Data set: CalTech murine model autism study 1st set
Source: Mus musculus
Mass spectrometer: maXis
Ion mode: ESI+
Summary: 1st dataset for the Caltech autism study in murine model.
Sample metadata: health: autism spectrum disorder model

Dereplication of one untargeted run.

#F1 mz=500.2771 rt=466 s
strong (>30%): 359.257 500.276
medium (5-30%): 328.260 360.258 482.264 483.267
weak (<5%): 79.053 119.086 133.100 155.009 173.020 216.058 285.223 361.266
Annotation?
lysophosphatidylethanolamine; LPE 20:5; C25H42NO7P; [M+H]+. Double-bond position and branching are not determined.

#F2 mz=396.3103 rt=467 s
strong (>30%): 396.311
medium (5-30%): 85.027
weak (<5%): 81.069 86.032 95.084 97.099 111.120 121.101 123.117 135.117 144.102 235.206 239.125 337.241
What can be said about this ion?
The ion is C23H42NO4+.

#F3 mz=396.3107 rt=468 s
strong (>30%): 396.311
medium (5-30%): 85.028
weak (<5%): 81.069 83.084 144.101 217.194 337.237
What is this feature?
Fragments are those of a acylcarnitine. Mass fits CAR 16:2, C23H41NO4, as [M+H]+.

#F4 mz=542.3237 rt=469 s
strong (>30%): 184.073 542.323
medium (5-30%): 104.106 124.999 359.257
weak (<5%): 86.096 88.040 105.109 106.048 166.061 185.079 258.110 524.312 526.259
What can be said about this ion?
Lipid: LPC 20:5 (C28H48NO7P, [M+H]+).

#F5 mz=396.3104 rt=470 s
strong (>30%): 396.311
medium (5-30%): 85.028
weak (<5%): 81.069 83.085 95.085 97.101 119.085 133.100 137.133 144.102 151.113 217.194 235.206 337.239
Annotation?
[M+H]+ of CAR 16:2, C23H41NO4 (rule-based lipid annotation). The chain is known only by its carbons and double bonds.

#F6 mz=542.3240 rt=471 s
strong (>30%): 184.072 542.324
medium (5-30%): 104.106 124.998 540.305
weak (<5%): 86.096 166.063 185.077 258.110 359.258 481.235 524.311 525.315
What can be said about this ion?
Peaks explained: 524.311 C28H47NO6P+, 184.072 C5H15NO4P+, 124.998 C2H6O4P+, 104.106 C5H14NO+. lysophosphatidylcholine; LPC 20:5; C28H48NO7P; [M+H]+. Double-bond position and branching are not determined.

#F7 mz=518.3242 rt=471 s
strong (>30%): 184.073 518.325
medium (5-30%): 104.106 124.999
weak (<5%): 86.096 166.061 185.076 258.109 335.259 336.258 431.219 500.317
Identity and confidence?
lysophosphatidylcholine; LPC 18:3; C26H48NO7P; [M+H]+.

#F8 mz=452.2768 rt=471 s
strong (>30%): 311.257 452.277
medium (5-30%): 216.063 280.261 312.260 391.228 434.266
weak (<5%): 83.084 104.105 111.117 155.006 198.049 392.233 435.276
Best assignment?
lysophosphatidylethanolamine; LPE 16:1; C21H42NO7P; [M+H]+.

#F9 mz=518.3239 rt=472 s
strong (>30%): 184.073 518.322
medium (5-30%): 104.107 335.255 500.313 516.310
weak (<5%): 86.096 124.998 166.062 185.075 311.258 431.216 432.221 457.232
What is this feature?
LPC 18:3, C26H48NO7P, [M+H]+; lysophosphatidylcholine by its class-specific fragments. Double-bond position and branching are not determined.

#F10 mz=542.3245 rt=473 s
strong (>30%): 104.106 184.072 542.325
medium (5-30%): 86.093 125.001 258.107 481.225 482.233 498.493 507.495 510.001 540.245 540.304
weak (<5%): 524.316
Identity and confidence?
Fragment formulas: 524.316 C28H47NO6P+, 258.107 C8H21NO6P+, 184.072 C5H15NO4P+, 104.106 C5H14NO+. [M+H]+ of LPC 20:5, C28H48NO7P (rule-based lipid annotation).

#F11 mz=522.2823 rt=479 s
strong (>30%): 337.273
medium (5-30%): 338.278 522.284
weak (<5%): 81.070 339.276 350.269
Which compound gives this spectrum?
The ion is C24H45NO9P+.

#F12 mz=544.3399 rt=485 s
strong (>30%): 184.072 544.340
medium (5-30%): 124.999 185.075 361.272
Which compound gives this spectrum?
Likely formula C28H50NO7P ([M+H]+, ion C28H51NO7P+).
